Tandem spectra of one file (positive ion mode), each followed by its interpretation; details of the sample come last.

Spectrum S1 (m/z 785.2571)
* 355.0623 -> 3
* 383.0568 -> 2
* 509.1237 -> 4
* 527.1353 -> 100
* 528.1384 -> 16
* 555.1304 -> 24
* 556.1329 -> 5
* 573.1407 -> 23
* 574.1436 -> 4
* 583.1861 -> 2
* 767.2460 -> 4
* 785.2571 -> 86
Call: Unknown. Observed at 315 s.

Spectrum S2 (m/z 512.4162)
* 113.0599 -> 2
* 123.0418 -> 3
* 123.0806 -> 3
* 131.0706 -> 2
* 133.0861 -> 100 (C6H13O3+)
* 134.0895 -> 3
* 177.1125 -> 29 (C8H17O4+)
* 221.1388 -> 5 (C10H21O5+)
* 239.1491 -> 6 (C10H23O6+)
* 283.1760 -> 6 (C12H27O7+)
* 327.2019 -> 36 (C14H31O8+)
* 328.2048 -> 2
Call: C26H58NO8+; most likely C26H54O8 as [M+NH4]+. No structure assigned. Likely class: Organooxygen compounds. (p = 0.96). Observed at 469 s.
Chance of each structure for C26H54O8 [M+NH4]+: Dodecylheptaglycol, CCCCCCCCCCCCOCCOCCOCCOCCOCCOCCOCCO: 0.38 | CCCCCCCCCCC(C)OCCOCCOCCOCCOCCOCCOCCO (in silico): 0.04 | CCCCCCCC(CCCC)OCCOCCOCCOCCOCCOCCOCCO: 0.04 | something else: 0.54

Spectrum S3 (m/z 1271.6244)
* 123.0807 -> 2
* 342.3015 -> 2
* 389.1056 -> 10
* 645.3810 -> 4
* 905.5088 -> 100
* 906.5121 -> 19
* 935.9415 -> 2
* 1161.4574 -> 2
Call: Unassigned. Observed at 482 s.

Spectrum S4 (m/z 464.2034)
* 176.0707 -> 7 (C10H10NO2+)
* 192.0656 -> 5 (C10H10NO3+)
* 197.1284 -> 3 (C10H17N2O2+)
* 198.1125 -> 34 (C10H16NO3+)
* 199.1160 -> 2
* 221.0922 -> 2 (C11H13N2O3+)
* 222.0764 -> 4 (C11H12NO4+)
* 243.1340 -> 3 (C11H19N2O4+)
* 261.1450 -> 2
* 320.1608 -> 2 (C16H22N3O4+)
* 332.1606 -> 4 (C17H22N3O4+)
* 333.1447 -> 11 (C17H21N2O5+)
* 350.1713 -> 15 (C17H24N3O5+)
* 400.1870 -> 7 (C21H26N3O5+ (CH2O2 + H2O lost))
* 418.1983 -> 2 (C21H28N3O6+ (CH2O2 lost))
* 446.1925 -> 42 (C22H28N3O7+ (H2O lost))
* 447.1954 -> 6
* 464.2032 -> 100 (C22H30N3O8+ precursor)
Call: C22H30N3O8+ fits the precursor and fragments; [M+H]+ of C22H29N3O8. Structure not assigned. Observed at 257 s.

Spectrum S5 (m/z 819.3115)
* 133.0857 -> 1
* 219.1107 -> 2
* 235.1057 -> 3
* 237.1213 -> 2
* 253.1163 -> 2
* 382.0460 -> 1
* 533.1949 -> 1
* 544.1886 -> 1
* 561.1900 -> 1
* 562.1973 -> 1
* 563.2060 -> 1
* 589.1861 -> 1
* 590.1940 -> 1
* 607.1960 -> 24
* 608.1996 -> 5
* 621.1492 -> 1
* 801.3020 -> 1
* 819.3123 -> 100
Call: No annotation. Observed at 475 s.

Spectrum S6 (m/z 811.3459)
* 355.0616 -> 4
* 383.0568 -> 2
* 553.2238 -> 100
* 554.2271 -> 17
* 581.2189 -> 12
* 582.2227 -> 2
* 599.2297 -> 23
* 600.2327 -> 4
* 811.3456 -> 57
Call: Not annotated. Observed at 478 s.

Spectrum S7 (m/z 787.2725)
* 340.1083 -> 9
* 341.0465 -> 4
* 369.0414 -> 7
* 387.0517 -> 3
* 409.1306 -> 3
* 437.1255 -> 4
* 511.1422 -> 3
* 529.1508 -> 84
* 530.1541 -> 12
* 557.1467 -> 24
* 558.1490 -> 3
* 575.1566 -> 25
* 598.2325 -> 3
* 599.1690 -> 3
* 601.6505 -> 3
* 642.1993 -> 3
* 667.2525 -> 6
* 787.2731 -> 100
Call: Unassigned. Observed at 324 s.

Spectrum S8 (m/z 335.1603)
* 101.0598 -> 3 (C5H9O2+)
* 112.1120 -> 3 (C7H14N+)
* 113.0597 -> 3 (C6H9O2+)
* 115.0756 -> 4 (C6H11O2+)
* 121.0286 -> 14 (C7H5O2+)
* 123.0806 -> 4 (C8H11O+)
* 141.1386 -> 4 (C8H17N2+)
* 158.1178 -> 13 (C8H16NO2+)
* 169.0861 -> 2 (C9H13O3+)
* 169.1337 -> 6 (C9H17N2O+)
* 176.0707 -> 11 (C10H10NO2+)
* 178.0502 -> 5 (C9H8NO3+)
* 204.0659 -> 4 (C11H10NO3+)
* 215.1393 -> 13 (C10H19N2O3+)
* 289.1550 -> 17 (C16H21N2O3+ (CH2O2 lost))
* 291.1341 -> 3 (C15H19N2O4+ (C2H4O lost))
* 295.1161 -> 4
* 335.1606 -> 100 (C17H23N2O5+ precursor)
Call: C17H23N2O5+; most likely C17H22N2O5 as [M+H]+. No structure assigned. (p = 0.80). Observed at 361 s.
Chance of each structure for C17H22N2O5 [M+H]+: CCC(C)C(NC(=O)C1N=C(c2ccccc2O)OC1C)C(=O)O (in silico): 0.12 | CC(C)CC(NC(=O)C1N=C(c2ccccc2O)OC1C)C(=O)O (in silico): 0.06 | something else: 0.82

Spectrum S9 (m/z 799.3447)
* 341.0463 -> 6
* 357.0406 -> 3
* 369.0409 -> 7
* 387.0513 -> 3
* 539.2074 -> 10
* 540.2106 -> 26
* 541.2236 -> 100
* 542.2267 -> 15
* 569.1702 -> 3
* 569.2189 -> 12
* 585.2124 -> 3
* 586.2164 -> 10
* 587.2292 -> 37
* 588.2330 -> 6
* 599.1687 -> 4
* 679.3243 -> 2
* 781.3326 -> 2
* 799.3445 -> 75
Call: No annotation. Observed at 477 s.

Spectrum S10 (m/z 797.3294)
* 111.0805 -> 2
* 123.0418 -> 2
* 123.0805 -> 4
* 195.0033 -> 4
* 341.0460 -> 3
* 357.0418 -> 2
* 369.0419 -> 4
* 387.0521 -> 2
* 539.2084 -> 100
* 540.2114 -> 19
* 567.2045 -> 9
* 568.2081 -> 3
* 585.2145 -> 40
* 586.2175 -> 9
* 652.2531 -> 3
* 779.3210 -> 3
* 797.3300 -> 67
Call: Unknown. Observed at 468 s.

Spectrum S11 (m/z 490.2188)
* 109.0648 -> 4 (C7H9O+)
* 120.0808 -> 7
* 137.0599 -> 8 (C8H9O2+)
* 162.0548 -> 3
* 178.0502 -> 6 (C9H8NO3+)
* 199.1441 -> 4 (C10H19N2O2+)
* 207.0763 -> 4 (C10H11N2O3+)
* 220.1335 -> 9 (C13H18NO2+)
* 238.1440 -> 100 (C13H20NO3+)
* 239.1478 -> 8
* 318.1453 -> 9 (C16H20N3O4+)
* 319.1292 -> 54 (C16H19N2O5+)
* 320.1328 -> 6
* 336.1559 -> 17 (C16H22N3O5+)
* 444.2131 -> 6 (C23H30N3O6+ (CH2O2 lost))
* 472.2085 -> 26 (C24H30N3O7+ (H2O lost))
* 473.2129 -> 6
* 490.2188 -> 85 (C24H32N3O8+ precursor)
Call: Composition C24H32N3O8+; not identified further. (p = 0.90). Observed at 280 s.

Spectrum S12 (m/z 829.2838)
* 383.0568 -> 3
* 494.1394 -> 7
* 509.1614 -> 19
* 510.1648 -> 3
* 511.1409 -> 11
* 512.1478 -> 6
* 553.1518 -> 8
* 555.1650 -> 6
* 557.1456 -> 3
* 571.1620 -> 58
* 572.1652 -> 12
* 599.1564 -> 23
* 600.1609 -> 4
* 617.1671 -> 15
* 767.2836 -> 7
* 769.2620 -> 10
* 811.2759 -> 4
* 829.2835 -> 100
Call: Not annotated. Observed at 306 s.

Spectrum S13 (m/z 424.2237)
* 105.0700 -> 3
* 120.0809 -> 41
* 121.0844 -> 3
* 132.0809 -> 76 (C9H10N+)
* 133.0842 -> 4
* 134.0965 -> 23 (C9H12N+)
* 222.1280 -> 8 (C16H16N+)
* 251.1545 -> 47 (C17H19N2+)
* 252.1579 -> 5
* 277.1549 -> 19 (C15H21N2O3+)
* 279.1495 -> 100 (C18H19N2O+)
* 280.1529 -> 10
* 307.1443 -> 10 (C19H19N2O2+)
Call: C24H30N3O4+; most likely C24H29N3O4 as [M+H]+. No structure assigned. Likely class: Carboxylic acids and derivatives. (p = 0.85). Observed at 259 s.

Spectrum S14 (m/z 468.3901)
* 133.0861 -> 100
* 134.0894 -> 4
* 177.1124 -> 34
* 195.1229 -> 9 (C8H19O5+)
* 221.1386 -> 2
* 239.1493 -> 8 (C10H23O6+)
* 283.1756 -> 72 (C12H27O7+)
* 284.1792 -> 6
Call: C24H54NO7+; most likely C24H50O7 as [M+NH4]+. No structure assigned. Likely class: Organooxygen compounds. (p = 0.96). Observed at 469 s.
Chance of each structure for C24H50O7 [M+NH4]+: Hexaethylene glycol monododecyl ether, CCCCCCCCCCCCOCCOCCOCCOCCOCCOCCO: 0.30 | CCCCCCCCCCC(C)OCCOCCOCCOCCOCCOCCO (in silico): 0.07 | CC(C)CC(C)CC(CC(C)C)OCCOCCOCCOCCOCCOCCO: 0.07 | something else: 0.56

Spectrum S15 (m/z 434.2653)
* 120.0809 -> 45
* 128.1070 -> 8 (C7H14NO+)
* 134.0966 -> 3
* 144.0809 -> 2
* 162.0915 -> 100 (C10H12NO+)
* 163.0948 -> 5
* 229.1702 -> 12 (C15H21N2+)
* 245.1862 -> 10 (C12H25N2O3+)
* 247.1809 -> 3
* 257.1650 -> 16 (C16H21N2O+)
* 275.1756 -> 90 (C16H23N2O2+)
* 276.1792 -> 9
* 285.1599 -> 4
* 287.1968 -> 4
* 303.1706 -> 10 (C17H23N2O3+)
Call: C23H36N3O5+; most likely C23H35N3O5 as [M+H]+. No structure assigned. (p = 0.99). Observed at 293 s.

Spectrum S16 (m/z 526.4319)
* 133.0860 -> 100
* 134.0893 -> 3
* 177.1123 -> 28
* 195.1228 -> 3
* 221.1387 -> 4
* 239.1492 -> 6 (C10H23O6+)
* 283.1755 -> 6 (C12H27O7+)
* 327.2017 -> 33 (C14H31O8+)
* 328.2050 -> 3
Call: C27H60NO8+; most likely C27H56O8 as [M+NH4]+. No structure assigned. Likely class: Organooxygen compounds. (p = 0.98). Observed at 482 s.
Chance of each structure for C27H56O8 [M+NH4]+: CCCCCCCCCCCCCOCCOCCOCCOCCOCCOCCOCCO: 0.17 | CCCCCCCCCCCC(C)OCCOCCOCCOCCOCCOCCOCCO (in silico): 0.09 | something else: 0.74

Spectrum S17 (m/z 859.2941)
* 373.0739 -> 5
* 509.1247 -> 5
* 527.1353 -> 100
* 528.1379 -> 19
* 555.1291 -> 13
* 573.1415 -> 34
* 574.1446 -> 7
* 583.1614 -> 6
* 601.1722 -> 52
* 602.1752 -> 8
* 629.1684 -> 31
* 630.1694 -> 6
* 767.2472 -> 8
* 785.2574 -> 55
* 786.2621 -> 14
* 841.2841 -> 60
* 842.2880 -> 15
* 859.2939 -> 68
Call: Unknown. Observed at 297 s.

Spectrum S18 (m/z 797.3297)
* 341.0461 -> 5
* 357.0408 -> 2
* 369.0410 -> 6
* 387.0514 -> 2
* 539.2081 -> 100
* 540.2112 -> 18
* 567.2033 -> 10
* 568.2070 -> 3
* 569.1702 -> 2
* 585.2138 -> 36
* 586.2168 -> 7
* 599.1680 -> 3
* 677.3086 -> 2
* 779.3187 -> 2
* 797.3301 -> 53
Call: No annotation. Observed at 475 s.

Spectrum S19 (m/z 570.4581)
* 131.0703 -> 3
* 133.0861 -> 100 (C6H13O3+)
* 134.0893 -> 3
* 177.1124 -> 30 (C8H17O4+)
* 221.1388 -> 5 (C10H21O5+)
* 239.1495 -> 3
* 283.1754 -> 5 (C12H27O7+)
* 327.2015 -> 5 (C14H31O8+)
* 371.2281 -> 21 (C16H35O9+)
Call: C29H64NO9+; most likely C29H60O9 as [M+NH4]+. No structure assigned. Likely class: Organooxygen compounds. (p = 0.92). Observed at 481 s.
Chance of each structure for C29H60O9 [M+NH4]+: CCCCCCCCCCCC(C)OCCOCCOCCOCCOCCOCCOCCOCCO: 0.27 | CCCCCCCCCCCCCOCCOCCOCCOCCOCCOCCOCCOCCO: 0.18 | something else: 0.55

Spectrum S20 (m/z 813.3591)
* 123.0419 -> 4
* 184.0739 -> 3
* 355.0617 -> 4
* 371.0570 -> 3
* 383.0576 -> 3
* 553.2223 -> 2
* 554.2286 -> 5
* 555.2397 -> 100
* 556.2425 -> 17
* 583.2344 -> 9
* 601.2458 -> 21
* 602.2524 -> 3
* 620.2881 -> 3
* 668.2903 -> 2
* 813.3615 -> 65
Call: No annotation. Observed at 480 s.

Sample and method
Source: Mycobacterium sp. OK887
Mass spectrometer: Q Exactive
Preparation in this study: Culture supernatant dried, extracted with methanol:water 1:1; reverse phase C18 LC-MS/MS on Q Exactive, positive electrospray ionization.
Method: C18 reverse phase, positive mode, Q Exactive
Extract: methanol-water (1:1)
Strain: Mycobacterium sp. OK887
Material: culture supernatant
Medium: R2A
Title: Populus trees 153 microbial isolates
